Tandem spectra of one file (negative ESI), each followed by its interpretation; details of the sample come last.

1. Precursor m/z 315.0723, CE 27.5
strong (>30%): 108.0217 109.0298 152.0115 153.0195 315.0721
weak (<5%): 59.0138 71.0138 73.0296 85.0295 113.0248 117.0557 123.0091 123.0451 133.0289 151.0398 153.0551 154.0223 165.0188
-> Likely formula C13H16O9 ([M-H]-, ion C13H15O9-).
Chance of each structure for C13H16O9 [M-H]-: gentisic acid 5-O-beta-glucoside, O=C(O)c1cc(OC2OC(CO)C(O)C(O)C2O)ccc1O, p=0.15 | Protocatechuic acid 4-O-beta-glucoside, O=C(O)c1ccc(OC2OC(CO)C(O)C(O)C2O)c(O)c1, p=0.04 | 2,3-dihydroxybenzoic acid 3-O-glucoside, O=C(O)c1cccc(OC2OC(CO)C(O)C(O)C2O)c1O, p=0.03 | 2,5-dihydroxybenzoic acid 2-O-glucoside, O=C(O)c1cc(O)ccc1OC1OC(CO)C(O)C(O)C1O, p=0.03 | other, p=0.75
Assigned peaks: 315.0721 precursor | 153.0195 C7H5O4- | 152.0115 C7H4O4-• | 109.0298 C6H5O2- | 108.0217 C6H4O2-•

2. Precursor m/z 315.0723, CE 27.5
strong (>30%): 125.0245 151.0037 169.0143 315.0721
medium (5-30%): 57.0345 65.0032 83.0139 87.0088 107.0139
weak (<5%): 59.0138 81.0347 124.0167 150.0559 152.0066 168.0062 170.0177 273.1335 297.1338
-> Likely formula C13H16O9 ([M-H]-, ion C13H15O9-).
Assigned peaks: 315.0721 precursor | 169.0143 C7H5O5- | 125.0245 C6H5O3- | 87.0088 C3H3O3- | 83.0139 C4H3O2- | 65.0032 C4HO- | 57.0345 C3H5O-

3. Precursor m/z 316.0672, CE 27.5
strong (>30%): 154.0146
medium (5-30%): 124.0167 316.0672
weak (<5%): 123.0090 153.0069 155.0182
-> Likely formula C12H15NO9 ([M-H]-, ion C12H14NO9-). Class: Organooxygen compounds.
Chance of each structure for C12H15NO9 [M-H]-: O=[N+]([O-])c1ccc(O)c(OC2OC(CO)C(O)C(O)C2O)c1 (in silico), p=0.07 | O=[N+]([O-])c1ccc(OC2OC(CO)C(O)C(O)C2O)c(O)c1 (in silico), p=0.06 | other, p=0.87
Assigned peaks: 316.0672 precursor | 154.0146 C6H4NO4-

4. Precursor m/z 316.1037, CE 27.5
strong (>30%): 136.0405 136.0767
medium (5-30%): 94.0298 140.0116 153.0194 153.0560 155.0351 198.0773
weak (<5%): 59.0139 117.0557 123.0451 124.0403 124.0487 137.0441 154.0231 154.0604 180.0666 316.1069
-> Ion formula probably C13H18NO8-.
Assigned peaks: 316.1069 precursor | 198.0773 C9H12NO4- | 155.0351 C7H7O4- | 153.0560 C8H9O3- | 153.0194 C7H5O4- | 140.0116 C6H4O4-• | 136.0767 C8H10NO- | 136.0405 C7H6NO2- | 124.0403 C6H6NO2- | 94.0298 C5H4NO-

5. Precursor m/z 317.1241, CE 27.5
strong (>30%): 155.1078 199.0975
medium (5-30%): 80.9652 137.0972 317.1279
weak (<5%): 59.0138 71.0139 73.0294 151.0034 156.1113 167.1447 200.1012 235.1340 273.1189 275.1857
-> Ion formula probably C14H21O8-.
Assigned peaks: 317.1279 precursor | 199.0975 C10H15O4- | 155.1078 C9H15O2- | 137.0972 C9H13O-

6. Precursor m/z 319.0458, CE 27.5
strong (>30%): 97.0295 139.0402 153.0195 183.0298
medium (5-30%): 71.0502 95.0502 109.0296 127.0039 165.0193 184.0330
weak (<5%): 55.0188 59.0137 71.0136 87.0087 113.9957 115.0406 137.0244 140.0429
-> Composition C15H11O8-; not identified further.
Assigned peaks: 183.0298 C8H7O5- | 165.0193 C8H5O4- | 153.0195 C7H5O4- | 139.0402 C7H7O3- | 127.0039 C5H3O4- | 109.0296 C6H5O2- | 97.0295 C5H5O2-

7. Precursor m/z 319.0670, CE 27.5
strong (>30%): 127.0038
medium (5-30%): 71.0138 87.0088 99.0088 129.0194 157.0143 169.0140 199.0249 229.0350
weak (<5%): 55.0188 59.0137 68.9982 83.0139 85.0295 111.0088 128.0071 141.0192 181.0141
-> Likely formula C12H16O10 ([M-H]-, ion C12H15O10-).
Assigned peaks: 199.0249 C8H7O6- | 169.0140 C7H5O5- | 157.0143 C6H5O5- | 129.0194 C5H5O4- | 127.0038 C5H3O4- | 99.0088 C4H3O3- | 87.0088 C3H3O3- | 71.0138 C3H3O2- | 68.9982 C3HO2-

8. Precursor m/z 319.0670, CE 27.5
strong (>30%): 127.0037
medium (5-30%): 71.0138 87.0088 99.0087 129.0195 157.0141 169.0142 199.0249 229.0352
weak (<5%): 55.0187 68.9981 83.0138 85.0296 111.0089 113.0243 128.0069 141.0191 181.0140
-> Likely formula C12H16O10 ([M-H]-, ion C12H15O10-).
Assigned peaks: 229.0352 C9H9O7- | 199.0249 C8H7O6- | 169.0142 C7H5O5- | 157.0141 C6H5O5- | 129.0195 C5H5O4- | 127.0037 C5H3O4- | 99.0087 C4H3O3- | 87.0088 C3H3O3- | 71.0138 C3H3O2-

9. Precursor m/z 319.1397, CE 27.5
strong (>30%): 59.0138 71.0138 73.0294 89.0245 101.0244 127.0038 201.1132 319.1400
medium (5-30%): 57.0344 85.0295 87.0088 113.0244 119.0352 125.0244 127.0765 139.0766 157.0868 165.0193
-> Composition C14H23O8-; not identified further.
Assigned peaks: 319.1400 precursor | 201.1132 C10H17O4- | 165.0193 C8H5O4- | 157.0868 C8H13O3- | 139.0766 C8H11O2- | 127.0765 C7H11O2- | 127.0038 C5H3O4- | 125.0244 C6H5O3- | 119.0352 C4H7O4- | 113.0244 C5H5O3- | 101.0244 C4H5O3- | 89.0245 C3H5O3- | 87.0088 C3H3O3- | 85.0295 C4H5O2- | 73.0294 C3H5O2- | 71.0138 C3H3O2- | 59.0138 C2H3O2- | 57.0344 C3H5O-

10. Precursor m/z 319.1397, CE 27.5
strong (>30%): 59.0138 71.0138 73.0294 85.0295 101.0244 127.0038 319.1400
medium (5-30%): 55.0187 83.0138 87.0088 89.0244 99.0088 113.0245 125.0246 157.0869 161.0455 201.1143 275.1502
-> Composition C14H23O8-; not identified further.
Assigned peaks: 319.1400 precursor | 275.1502 C13H23O6- | 201.1143 C10H17O4- | 161.0455 C6H9O5- | 157.0869 C8H13O3- | 127.0038 C5H3O4- | 125.0246 C6H5O3- | 113.0245 C5H5O3- | 101.0244 C4H5O3- | 99.0088 C4H3O3- | 89.0244 C3H5O3- | 87.0088 C3H3O3- | 85.0295 C4H5O2- | 83.0138 C4H3O2- | 73.0294 C3H5O2- | 71.0138 C3H3O2- | 59.0138 C2H3O2- | 55.0187 C3H3O-

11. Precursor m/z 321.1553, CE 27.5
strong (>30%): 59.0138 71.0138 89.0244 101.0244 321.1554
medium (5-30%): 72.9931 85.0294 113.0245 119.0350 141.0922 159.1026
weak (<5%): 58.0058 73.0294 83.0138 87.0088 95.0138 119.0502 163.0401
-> Likely formula C14H26O8 ([M-H]-, ion C14H25O8-).
Assigned peaks: 321.1554 precursor | 159.1026 C8H15O3- | 141.0922 C8H13O2- | 119.0350 C4H7O4- | 113.0245 C5H5O3- | 101.0244 C4H5O3- | 95.0138 C5H3O2- | 89.0244 C3H5O3- | 85.0294 C4H5O2- | 72.9931 C2HO3- | 71.0138 C3H3O2- | 59.0138 C2H3O2-

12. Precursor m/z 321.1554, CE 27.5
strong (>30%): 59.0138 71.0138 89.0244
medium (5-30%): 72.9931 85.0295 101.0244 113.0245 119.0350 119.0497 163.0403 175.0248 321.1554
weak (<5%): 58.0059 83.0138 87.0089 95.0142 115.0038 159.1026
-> Likely formula C14H26O8 ([M-H]-, ion C14H25O8-).
Assigned peaks: 321.1554 precursor | 175.0248 C6H7O6- | 163.0403 C9H7O3- | 119.0497 C8H7O- | 119.0350 C4H7O4- | 113.0245 C5H5O3- | 101.0244 C4H5O3- | 89.0244 C3H5O3- | 85.0295 C4H5O2- | 72.9931 C2HO3- | 71.0138 C3H3O2- | 59.0138 C2H3O2-

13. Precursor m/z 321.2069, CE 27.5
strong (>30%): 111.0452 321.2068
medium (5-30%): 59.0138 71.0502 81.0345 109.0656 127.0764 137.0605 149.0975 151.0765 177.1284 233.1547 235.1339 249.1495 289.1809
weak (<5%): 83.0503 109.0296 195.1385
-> Likely formula C19H30O4 ([M-H]-, ion C19H29O4-).
Assigned peaks: 321.2068 precursor | 289.1809 C18H25O3- | 249.1495 C15H21O3- | 235.1339 C14H19O3- | 233.1547 C15H21O2- | 177.1284 C12H17O- | 151.0765 C9H11O2- | 149.0975 C10H13O- | 137.0605 C8H9O2- | 127.0764 C7H11O2- | 111.0452 C6H7O2- | 109.0656 C7H9O- | 109.0296 C6H5O2- | 83.0503 C5H7O- | 81.0345 C5H5O- | 71.0502 C4H7O- | 59.0138 C2H3O2-

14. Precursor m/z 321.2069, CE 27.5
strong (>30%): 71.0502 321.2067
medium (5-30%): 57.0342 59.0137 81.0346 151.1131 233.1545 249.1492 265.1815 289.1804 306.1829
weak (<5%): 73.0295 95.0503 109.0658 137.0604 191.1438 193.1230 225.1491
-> Likely formula C19H30O4 ([M-H]-, ion C19H29O4-).
Assigned peaks: 321.2067 precursor | 265.1815 C16H25O3- | 233.1545 C15H21O2- | 191.1438 C13H19O- | 151.1131 C10H15O- | 95.0503 C6H7O- | 81.0346 C5H5O- | 71.0502 C4H7O- | 59.0137 C2H3O2- | 57.0342 C3H5O-

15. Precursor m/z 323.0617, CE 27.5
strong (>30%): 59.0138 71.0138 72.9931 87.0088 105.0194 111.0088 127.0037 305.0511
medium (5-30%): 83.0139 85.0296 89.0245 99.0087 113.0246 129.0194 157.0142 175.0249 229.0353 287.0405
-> Likely formula C11H16O11 ([M-H]-, ion C11H15O11-).
Assigned peaks: 229.0353 C9H9O7- | 175.0249 C6H7O6- | 157.0142 C6H5O5- | 129.0194 C5H5O4- | 127.0037 C5H3O4- | 113.0246 C5H5O3- | 111.0088 C5H3O3- | 105.0194 C3H5O4- | 99.0087 C4H3O3- | 89.0245 C3H5O3- | 87.0088 C3H3O3- | 85.0296 C4H5O2- | 83.0139 C4H3O2- | 72.9931 C2HO3- | 71.0138 C3H3O2- | 59.0138 C2H3O2-

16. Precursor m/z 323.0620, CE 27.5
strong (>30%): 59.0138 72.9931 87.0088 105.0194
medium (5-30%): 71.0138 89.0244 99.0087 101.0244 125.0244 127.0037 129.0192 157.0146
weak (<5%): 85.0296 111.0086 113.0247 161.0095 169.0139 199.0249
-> Likely formula C11H16O11 ([M-H]-, ion C11H15O11-).
Assigned peaks: 161.0095 C5H5O6- | 157.0146 C6H5O5- | 129.0192 C5H5O4- | 127.0037 C5H3O4- | 125.0244 C6H5O3- | 113.0247 C5H5O3- | 111.0086 C5H3O3- | 105.0194 C3H5O4- | 101.0244 C4H5O3- | 99.0087 C4H3O3- | 89.0244 C3H5O3- | 87.0088 C3H3O3- | 72.9931 C2HO3- | 71.0138 C3H3O2- | 59.0138 C2H3O2-

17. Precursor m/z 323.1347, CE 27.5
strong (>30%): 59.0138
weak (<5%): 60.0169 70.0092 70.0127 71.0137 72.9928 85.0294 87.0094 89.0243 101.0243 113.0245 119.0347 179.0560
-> Composition C13H23O9-; not identified further.
Assigned peaks: 89.0243 C3H5O3- | 59.0138 C2H3O2-

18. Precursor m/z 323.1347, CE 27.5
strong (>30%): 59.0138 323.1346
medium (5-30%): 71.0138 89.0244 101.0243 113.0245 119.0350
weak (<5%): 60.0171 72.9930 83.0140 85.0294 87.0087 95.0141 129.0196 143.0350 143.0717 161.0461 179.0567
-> Composition C13H23O9-; not identified further.
Assigned peaks: 323.1346 precursor | 179.0567 C6H11O6- | 119.0350 C4H7O4- | 113.0245 C5H5O3- | 101.0243 C4H5O3- | 89.0244 C3H5O3- | 71.0138 C3H3O2- | 59.0138 C2H3O2-

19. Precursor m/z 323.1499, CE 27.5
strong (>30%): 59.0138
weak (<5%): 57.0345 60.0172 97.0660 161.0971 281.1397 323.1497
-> Likely formula C17H24O6 ([M-H]-, ion C17H23O6-).
Chance of each structure for C17H24O6 [M-H]-: Tetraneurin E, C=C1C(=O)OC2C1CCC(CO)C1(O)CCC(OC(C)=O)C21C, p=0.12 | CC(=O)OCC1=CC2OC(=O)C(C)C2CCC(C)=C(O)CC1O, p=0.04 | other, p=0.84
Assigned peaks: 323.1497 precursor | 59.0138 C2H3O2-

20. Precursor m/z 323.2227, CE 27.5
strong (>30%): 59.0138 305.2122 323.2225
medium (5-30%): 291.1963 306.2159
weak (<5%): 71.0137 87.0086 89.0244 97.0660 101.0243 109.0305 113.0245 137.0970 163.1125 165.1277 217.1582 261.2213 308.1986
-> Likely formula C19H32O4 ([M-H]-, ion C19H31O4-).
Assigned peaks: 323.2225 precursor | 305.2122 C19H29O3- | 71.0137 C3H3O2- | 59.0138 C2H3O2-

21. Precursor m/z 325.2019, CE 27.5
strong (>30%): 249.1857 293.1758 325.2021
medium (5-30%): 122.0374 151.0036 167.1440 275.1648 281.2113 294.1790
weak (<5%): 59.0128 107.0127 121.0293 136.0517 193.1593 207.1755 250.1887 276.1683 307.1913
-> Likely formula C18H30O5 ([M-H]-, ion C18H29O5-).
Chance of each structure for C18H30O5 [M-H]-: 11-(2-methoxy-3,4-dimethyl-5-oxofuran-2-yl)undecanoic acid, COC1(CCCCCCCCCCC(=O)O)OC(=O)C(C)=C1C, p=0.19 | COC(=O)CCCCCCCCCCC1(O)OC(=O)C(C)=C1C, p=0.05 | CCC=C(C)C=CCCCC1(OC)CC(C)C(CC(=O)O)OO1, p=0.03 | other, p=0.73
Assigned peaks: 325.2021 precursor | 307.1913 C18H27O4- | 293.1758 C17H25O4- | 167.1440 C11H19O- | 121.0293 C7H5O2-

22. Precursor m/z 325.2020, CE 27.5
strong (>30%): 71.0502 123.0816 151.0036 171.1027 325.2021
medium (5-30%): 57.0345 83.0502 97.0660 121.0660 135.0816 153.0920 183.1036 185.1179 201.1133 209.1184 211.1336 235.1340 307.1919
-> Likely formula C18H30O5 ([M-H]-, ion C18H29O5-).
Assigned peaks: 325.2021 precursor | 307.1919 C18H27O4- | 235.1340 C14H19O3- | 209.1184 C12H17O3- | 201.1133 C10H17O4- | 185.1179 C10H17O3- | 183.1036 C10H15O3- | 171.1027 C9H15O3- | 153.0920 C9H13O2- | 135.0816 C9H11O- | 123.0816 C8H11O- | 121.0660 C8H9O- | 97.0660 C6H9O- | 83.0502 C5H7O- | 71.0502 C4H7O- | 57.0345 C3H5O-

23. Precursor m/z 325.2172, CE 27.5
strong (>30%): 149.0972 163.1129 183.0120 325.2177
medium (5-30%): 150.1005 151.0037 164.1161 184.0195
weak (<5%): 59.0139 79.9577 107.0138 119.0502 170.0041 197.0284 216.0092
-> Likely formula C22H30O2 ([M-H]-, ion C22H29O2-).
Chance of each structure for C22H30O2 [M-H]-: Cc1cc(Cc2cc(C)cc(C(C)(C)C)c2O)c(O)c(C(C)C)c1, p=0.19 | Cc1cc(Cc2cccc(C(C)(C)C)c2O)c(O)c(C(C)(C)C)c1, p=0.05 | Cc1cc(Cc2cc(C(C)(C)C)ccc2O)c(O)c(C(C)(C)C)c1, p=0.04 | Cc1cc(O)c(C(C)C)cc1Cc1cc(C(C)(C)C)c(O)cc1C, p=0.03 | Cc1cc(C(C)(C)C)cc(Cc2cc(C(C)(C)C)ccc2O)c1O (in silico), p=0.03 | other, p=0.66
Assigned peaks: 325.2177 precursor | 163.1129 C11H15O- | 149.0972 C10H13O-

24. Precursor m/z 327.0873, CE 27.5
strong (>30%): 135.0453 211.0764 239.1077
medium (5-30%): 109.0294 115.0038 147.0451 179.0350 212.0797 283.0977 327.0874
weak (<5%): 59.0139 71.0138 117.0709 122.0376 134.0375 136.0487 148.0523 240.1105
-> Likely formula C18H16O6 ([M-H]-, ion C18H15O6-).
Assigned peaks: 327.0874 precursor | 283.0977 C17H15O4- | 239.1077 C16H15O2- | 211.0764 C14H11O2- | 179.0350 C9H7O4- | 147.0451 C9H7O2- | 135.0453 C8H7O2- | 115.0038 C4H3O4- | 109.0294 C6H5O2- | 59.0139 C2H3O2-

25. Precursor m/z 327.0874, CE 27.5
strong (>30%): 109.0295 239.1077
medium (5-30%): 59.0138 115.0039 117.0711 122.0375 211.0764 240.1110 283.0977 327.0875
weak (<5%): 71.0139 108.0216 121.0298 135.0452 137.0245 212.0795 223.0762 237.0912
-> Likely formula C18H16O6 ([M-H]-, ion C18H15O6-).
Assigned peaks: 327.0875 precursor | 283.0977 C17H15O4- | 239.1077 C16H15O2- | 211.0764 C14H11O2- | 135.0452 C8H7O2- | 117.0711 C9H9- | 115.0039 C4H3O4- | 109.0295 C6H5O2- | 59.0138 C2H3O2-

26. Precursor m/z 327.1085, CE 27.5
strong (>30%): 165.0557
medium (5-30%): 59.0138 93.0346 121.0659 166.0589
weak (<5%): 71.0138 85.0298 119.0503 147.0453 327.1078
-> Likely formula C15H20O8 ([M-H]-, ion C15H19O8-).
Assigned peaks: 327.1078 precursor | 165.0557 C9H9O3- | 121.0659 C8H9O- | 93.0346 C6H5O- | 59.0138 C2H3O2-

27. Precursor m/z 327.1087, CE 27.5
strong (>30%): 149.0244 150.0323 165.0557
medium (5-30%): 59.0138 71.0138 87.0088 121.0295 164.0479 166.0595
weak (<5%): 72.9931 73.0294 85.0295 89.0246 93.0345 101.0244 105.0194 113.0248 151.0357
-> Likely formula C15H20O8 ([M-H]-, ion C15H19O8-).
Assigned peaks: 165.0557 C9H9O3- | 164.0479 C9H8O3-• | 150.0323 C8H6O3-• | 149.0244 C8H5O3- | 121.0295 C7H5O2- | 87.0088 C3H3O3- | 71.0138 C3H3O2- | 59.0138 C2H3O2-

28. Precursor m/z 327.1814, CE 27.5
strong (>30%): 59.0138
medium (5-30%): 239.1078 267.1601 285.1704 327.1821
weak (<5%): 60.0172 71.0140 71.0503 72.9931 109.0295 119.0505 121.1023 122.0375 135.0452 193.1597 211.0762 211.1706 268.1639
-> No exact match. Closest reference: a known compound, C=C(C)C1CC(O)C(C)C12CC(O)C1(C)OC1C2O ([M+HCOO]- 313.1657), shifted by +14.0157 (+CH2). Likely C16H26O4, observed as [M+HCOO]-. The formula is firmer than the structure.
Assigned peaks: 327.1821 precursor | 267.1601 C15H23O4- | 135.0452 C8H7O2- | 121.1023 C9H13- | 71.0503 C4H7O- | 71.0140 C3H3O2- | 59.0138 C2H3O2-

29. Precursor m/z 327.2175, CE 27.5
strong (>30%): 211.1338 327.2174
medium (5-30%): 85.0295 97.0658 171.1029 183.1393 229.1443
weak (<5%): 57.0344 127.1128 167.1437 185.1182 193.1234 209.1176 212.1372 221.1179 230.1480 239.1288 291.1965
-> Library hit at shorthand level: FA 18:2;O3 | C18H32O5 | [M-H]-. Only the carbons, unsaturation and extra oxygens of the chain are known.
Assigned peaks: 327.2174 precursor | 291.1965 C18H27O3- | 239.1288 C13H19O4- | 229.1443 C12H21O4- | 211.1338 C12H19O3- | 193.1234 C12H17O2- | 185.1182 C10H17O3- | 183.1393 C11H19O2- | 171.1029 C9H15O3- | 167.1437 C11H19O- | 127.1128 C8H15O- | 97.0658 C6H9O- | 85.0295 C4H5O2-

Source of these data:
Organism listed for the study: Euonymus alatus
MS platform: Q Exactive
Dataset: Reference metabolome of Euonymus alatus, several tissues, redundant spectra removed
